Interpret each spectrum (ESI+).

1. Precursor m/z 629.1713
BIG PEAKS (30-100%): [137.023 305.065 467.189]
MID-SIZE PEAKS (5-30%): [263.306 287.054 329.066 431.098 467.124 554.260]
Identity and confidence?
Likely formula C27H32O17 ([M+H]+, ion C27H33O17+). Retention 2.0 min.
Assigned peaks: 431.098 = C21H19O10+ | 329.066 = C17H13O7+ | 305.065 = C15H13O7+ | 287.054 = C15H11O6+ | 137.023 = C7H5O3+

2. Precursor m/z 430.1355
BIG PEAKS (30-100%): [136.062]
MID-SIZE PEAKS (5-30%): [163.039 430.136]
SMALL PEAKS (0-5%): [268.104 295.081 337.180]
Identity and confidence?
Likely formula C19H19N5O7 ([M+H]+, ion C19H20N5O7+). Class: Purine nucleosides. Retention 3.7 min.
Assigned peaks: 430.136 = C19H20N5O7+ (precursor) | 268.104 = C10H14N5O4+ | 163.039 = C9H7O3+
Ranked candidates for C19H19N5O7 [M+H]+: Nc1ncnc2c1ncn2C1OC(COC(=O)C=Cc2ccc(O)c(O)c2)C(O)C1O (in silico): 0.23 | something else: 0.77

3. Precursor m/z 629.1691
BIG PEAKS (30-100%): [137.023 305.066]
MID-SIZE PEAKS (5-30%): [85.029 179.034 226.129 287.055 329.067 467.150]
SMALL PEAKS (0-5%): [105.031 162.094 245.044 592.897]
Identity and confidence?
Likely formula C27H32O17 ([M+H]+, ion C27H33O17+). Class: Flavonoids. Retention 3.7 min.
Assigned peaks: 329.067 = C17H13O7+ | 305.066 = C15H13O7+ | 287.055 = C15H11O6+ | 245.044 = C13H9O5+ | 179.034 = C9H7O4+ | 137.023 = C7H5O3+ | 85.029 = C4H5O2+

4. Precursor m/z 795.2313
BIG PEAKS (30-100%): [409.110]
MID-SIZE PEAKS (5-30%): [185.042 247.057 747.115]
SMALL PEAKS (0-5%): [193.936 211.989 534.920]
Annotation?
Ion formula C34H44NaO20+; adduct and structure open. Retention 4.0 min.
Assigned peaks: 247.057 = C11H12NaO5+ | 185.042 = C6H10NaO5+

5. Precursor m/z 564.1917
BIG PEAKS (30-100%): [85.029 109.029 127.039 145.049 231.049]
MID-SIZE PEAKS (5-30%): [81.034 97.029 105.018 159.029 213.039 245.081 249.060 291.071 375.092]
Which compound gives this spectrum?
Likely formula C23H30O15 ([M+NH4]+, ion C23H34NO15+). Retention 4.1 min.
Assigned peaks: 375.092 = C15H19O11+ | 291.071 = C11H15O9+ | 249.060 = C9H13O8+ | 245.081 = C14H13O4+ | 231.049 = C9H11O7+ | 213.039 = C9H9O6+ | 159.029 = C6H7O5+ | 145.049 = C6H9O4+ | 127.039 = C6H7O3+ | 109.029 = C6H5O2+ | 105.018 = C3H5O4+ | 97.029 = C5H5O2+ | 85.029 = C4H5O2+ | 81.034 = C5H5O+

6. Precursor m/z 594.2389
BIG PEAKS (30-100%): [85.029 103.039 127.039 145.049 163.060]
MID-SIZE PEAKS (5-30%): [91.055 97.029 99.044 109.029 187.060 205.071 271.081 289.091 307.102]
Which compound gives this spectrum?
Likely formula C25H36O15 ([M+NH4]+, ion C25H40NO15+). Class: Saccharolipids. Retention 4.1 min.
Assigned peaks: 307.102 = C12H19O9+ | 289.091 = C12H17O8+ | 271.081 = C12H15O7+ | 205.071 = C8H13O6+ | 187.060 = C8H11O5+ | 163.060 = C6H11O5+ | 145.049 = C6H9O4+ | 127.039 = C6H7O3+ | 109.029 = C6H5O2+ | 103.039 = C4H7O3+ | 99.044 = C5H7O2+ | 97.029 = C5H5O2+ | 91.055 = C7H7+ | 85.029 = C4H5O2+

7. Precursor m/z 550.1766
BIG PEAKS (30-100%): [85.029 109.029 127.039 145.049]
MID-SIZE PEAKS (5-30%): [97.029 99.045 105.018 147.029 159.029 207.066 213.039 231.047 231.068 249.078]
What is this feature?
Likely formula C22H28O15 ([M+NH4]+, ion C22H32NO15+). Class: Organooxygen compounds. Retention 4.1 min.
Assigned peaks: 249.078 = C13H13O5+ | 231.068 = C16H9NO+• | 213.039 = C9H9O6+ | 207.066 = C11H11O4+ | 159.029 = C6H7O5+ | 147.029 = C5H7O5+ | 145.049 = C6H9O4+ | 127.039 = C6H7O3+ | 109.029 = C6H5O2+ | 105.018 = C3H5O4+ | 99.045 = C5H7O2+ | 97.029 = C5H5O2+ | 85.029 = C4H5O2+

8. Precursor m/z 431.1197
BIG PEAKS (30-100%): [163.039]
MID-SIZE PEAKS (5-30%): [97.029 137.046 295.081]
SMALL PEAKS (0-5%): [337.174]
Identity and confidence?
Likely formula C19H18N4O8 ([M+H]+, ion C19H19N4O8+). Retention 4.2 min.
Assigned peaks: 295.081 = C14H15O7+ | 163.039 = C9H7O3+ | 97.029 = C5H5O2+

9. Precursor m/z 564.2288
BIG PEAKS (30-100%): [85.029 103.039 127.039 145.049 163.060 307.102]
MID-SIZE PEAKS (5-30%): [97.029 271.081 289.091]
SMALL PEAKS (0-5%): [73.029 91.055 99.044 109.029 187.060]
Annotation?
Likely formula C24H34O14 ([M+NH4]+, ion C24H38NO14+). Retention 4.3 min.
Assigned peaks: 307.102 = C12H19O9+ | 289.091 = C12H17O8+ | 271.081 = C12H15O7+ | 163.060 = C6H11O5+ | 145.049 = C6H9O4+ | 127.039 = C6H7O3+ | 103.039 = C4H7O3+ | 97.029 = C5H5O2+ | 85.029 = C4H5O2+

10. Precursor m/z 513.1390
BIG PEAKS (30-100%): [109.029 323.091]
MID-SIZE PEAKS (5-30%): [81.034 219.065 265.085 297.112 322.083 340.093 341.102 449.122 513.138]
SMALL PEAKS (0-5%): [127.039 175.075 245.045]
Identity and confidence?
Tentative composition C26H25O11+. Possibly formed in the source. Retention 4.5 min.
Assigned peaks: 513.138 = C26H25O11+ (precursor) | 449.122 = C25H21O8+ | 341.102 = C19H17O6+ | 340.093 = C19H16O6+• | 323.091 = C19H15O5+ | 297.112 = C18H17O4+ | 265.085 = C17H13O3+ | 245.045 = C13H9O5+ | 219.065 = C12H11O4+ | 175.075 = C11H11O2+ | 127.039 = C6H7O3+ | 109.029 = C6H5O2+ | 81.034 = C5H5O+

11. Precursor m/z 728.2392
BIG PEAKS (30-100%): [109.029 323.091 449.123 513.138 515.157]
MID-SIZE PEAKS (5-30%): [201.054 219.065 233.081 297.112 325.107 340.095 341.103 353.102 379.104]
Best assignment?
Likely formula C32H38O18 ([M+NH4]+, ion C32H42NO18+). Class: Lignan glycosides. Retention 4.5 min.
Assigned peaks: 515.157 = C26H27O11+ | 379.104 = C18H19O9+ | 353.102 = C20H17O6+ | 341.103 = C19H17O6+ | 340.095 = C19H16O6+• | 325.107 = C19H17O5+ | 323.091 = C19H15O5+ | 297.112 = C18H17O4+ | 233.081 = C13H13O4+ | 219.065 = C12H11O4+ | 201.054 = C12H9O3+ | 109.029 = C6H5O2+

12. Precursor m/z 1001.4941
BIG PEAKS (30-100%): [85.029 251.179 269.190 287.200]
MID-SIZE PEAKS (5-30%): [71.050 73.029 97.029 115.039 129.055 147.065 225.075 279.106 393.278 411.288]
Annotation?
Ion formula C49H77O21+; adduct and structure open. Retention 4.7 min.
Assigned peaks: 411.288 = C27H39O3+ | 393.278 = C27H37O2+ | 287.200 = C19H27O2+ | 269.190 = C19H25O+ | 251.179 = C19H23+ | 225.075 = C11H13O5+ | 147.065 = C6H11O4+ | 129.055 = C6H9O3+ | 115.039 = C5H7O3+ | 97.029 = C5H5O2+ | 85.029 = C4H5O2+ | 73.029 = C3H5O2+ | 71.050 = C4H7O+

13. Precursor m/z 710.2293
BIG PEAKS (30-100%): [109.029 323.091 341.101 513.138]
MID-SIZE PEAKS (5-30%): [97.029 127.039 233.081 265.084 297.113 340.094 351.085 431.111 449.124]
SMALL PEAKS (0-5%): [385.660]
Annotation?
Likely formula C32H36O17 ([M+NH4]+, ion C32H40NO17+). Class: Lignan glycosides. Retention 4.7 min.
Assigned peaks: 513.138 = C26H25O11+ | 351.085 = C20H15O6+ | 341.101 = C19H17O6+ | 340.094 = C19H16O6+• | 323.091 = C19H15O5+ | 297.113 = C18H17O4+ | 233.081 = C13H13O4+ | 127.039 = C6H7O3+ | 109.029 = C6H5O2+ | 97.029 = C5H5O2+

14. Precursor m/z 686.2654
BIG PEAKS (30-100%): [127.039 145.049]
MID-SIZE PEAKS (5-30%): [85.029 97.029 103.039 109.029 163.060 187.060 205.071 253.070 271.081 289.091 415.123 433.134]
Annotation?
Likely formula C31H40O16 ([M+NH4]+, ion C31H44NO16+). Class: Saccharolipids. Retention 4.8 min.
Assigned peaks: 433.134 = C18H25O12+ | 415.123 = C18H23O11+ | 289.091 = C12H17O8+ | 271.081 = C12H15O7+ | 253.070 = C12H13O6+ | 205.071 = C8H13O6+ | 187.060 = C8H11O5+ | 163.060 = C6H11O5+ | 145.049 = C6H9O4+ | 127.039 = C6H7O3+ | 109.029 = C6H5O2+ | 103.039 = C4H7O3+ | 97.029 = C5H5O2+ | 85.029 = C4H5O2+

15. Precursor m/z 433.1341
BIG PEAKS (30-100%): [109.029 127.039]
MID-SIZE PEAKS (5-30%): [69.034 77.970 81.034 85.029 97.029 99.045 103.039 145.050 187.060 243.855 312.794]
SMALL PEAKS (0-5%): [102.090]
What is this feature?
Ion formula C18H25O12+; adduct and structure open. Class: Saccharolipids. Retention 4.8 min.
Assigned peaks: 187.060 = C8H11O5+ | 145.050 = C6H9O4+ | 127.039 = C6H7O3+ | 109.029 = C6H5O2+ | 103.039 = C4H7O3+ | 99.045 = C5H7O2+ | 97.029 = C5H5O2+ | 85.029 = C4H5O2+ | 81.034 = C5H5O+ | 69.034 = C4H5O+

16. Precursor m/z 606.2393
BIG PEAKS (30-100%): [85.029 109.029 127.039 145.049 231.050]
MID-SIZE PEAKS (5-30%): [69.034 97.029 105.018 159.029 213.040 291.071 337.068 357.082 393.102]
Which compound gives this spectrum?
Likely formula C26H36O15 ([M+NH4]+, ion C26H40NO15+). Retention 4.8 min.
Assigned peaks: 393.102 = C15H21O12+ | 357.082 = C15H17O10+ | 291.071 = C11H15O9+ | 231.050 = C9H11O7+ | 213.040 = C9H9O6+ | 159.029 = C6H7O5+ | 145.049 = C6H9O4+ | 127.039 = C6H7O3+ | 109.029 = C6H5O2+ | 105.018 = C3H5O4+ | 97.029 = C5H5O2+ | 85.029 = C4H5O2+ | 69.034 = C4H5O+

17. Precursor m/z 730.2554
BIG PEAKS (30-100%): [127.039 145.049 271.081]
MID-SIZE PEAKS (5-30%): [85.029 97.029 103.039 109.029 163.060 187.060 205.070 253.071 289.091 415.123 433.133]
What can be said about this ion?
Likely formula C32H40O18 ([M+NH4]+, ion C32H44NO18+). Retention 5.0 min.
Assigned peaks: 433.133 = C18H25O12+ | 415.123 = C18H23O11+ | 289.091 = C12H17O8+ | 271.081 = C12H15O7+ | 253.071 = C12H13O6+ | 205.070 = C8H13O6+ | 187.060 = C8H11O5+ | 163.060 = C6H11O5+ | 145.049 = C6H9O4+ | 127.039 = C6H7O3+ | 109.029 = C6H5O2+ | 103.039 = C4H7O3+ | 97.029 = C5H5O2+ | 85.029 = C4H5O2+

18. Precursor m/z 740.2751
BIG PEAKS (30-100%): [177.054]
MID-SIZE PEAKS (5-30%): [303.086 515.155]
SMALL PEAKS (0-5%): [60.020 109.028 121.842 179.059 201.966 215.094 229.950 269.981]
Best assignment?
Likely formula C34H42O17 ([M+NH4]+, ion C34H46NO17+). Retention 5.1 min.
Assigned peaks: 515.155 = C26H27O11+ | 303.086 = C16H15O6+ | 177.054 = C10H9O3+ | 109.028 = C6H5O2+

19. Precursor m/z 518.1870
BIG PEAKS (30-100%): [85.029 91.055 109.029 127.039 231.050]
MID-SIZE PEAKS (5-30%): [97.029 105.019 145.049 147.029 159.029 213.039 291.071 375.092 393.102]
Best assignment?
Likely formula C22H28O13 ([M+NH4]+, ion C22H32NO13+). Retention 5.1 min.
Assigned peaks: 393.102 = C15H21O12+ | 375.092 = C15H19O11+ | 291.071 = C11H15O9+ | 231.050 = C9H11O7+ | 213.039 = C9H9O6+ | 159.029 = C6H7O5+ | 147.029 = C5H7O5+ | 145.049 = C6H9O4+ | 127.039 = C6H7O3+ | 109.029 = C6H5O2+ | 105.019 = C3H5O4+ | 97.029 = C5H5O2+ | 91.055 = C7H7+ | 85.029 = C4H5O2+

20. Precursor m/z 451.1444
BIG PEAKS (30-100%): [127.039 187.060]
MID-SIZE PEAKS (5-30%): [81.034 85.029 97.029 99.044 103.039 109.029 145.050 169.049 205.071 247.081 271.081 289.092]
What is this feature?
Ion formula C18H27O13+; adduct and structure open. Retention 5.1 min.
Assigned peaks: 289.092 = C12H17O8+ | 271.081 = C12H15O7+ | 247.081 = C10H15O7+ | 205.071 = C8H13O6+ | 187.060 = C8H11O5+ | 169.049 = C8H9O4+ | 145.050 = C6H9O4+ | 127.039 = C6H7O3+ | 109.029 = C6H5O2+ | 103.039 = C4H7O3+ | 99.044 = C5H7O2+ | 97.029 = C5H5O2+ | 85.029 = C4H5O2+ | 81.034 = C5H5O+

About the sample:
Sample origin: Canistrum seidelianum
MS platform: Orbitrap Fusion
Study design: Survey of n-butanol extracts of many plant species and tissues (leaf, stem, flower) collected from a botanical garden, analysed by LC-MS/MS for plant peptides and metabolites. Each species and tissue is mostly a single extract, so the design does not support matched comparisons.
Sample: setting: botanical garden, adult live plants; material: flower
Study: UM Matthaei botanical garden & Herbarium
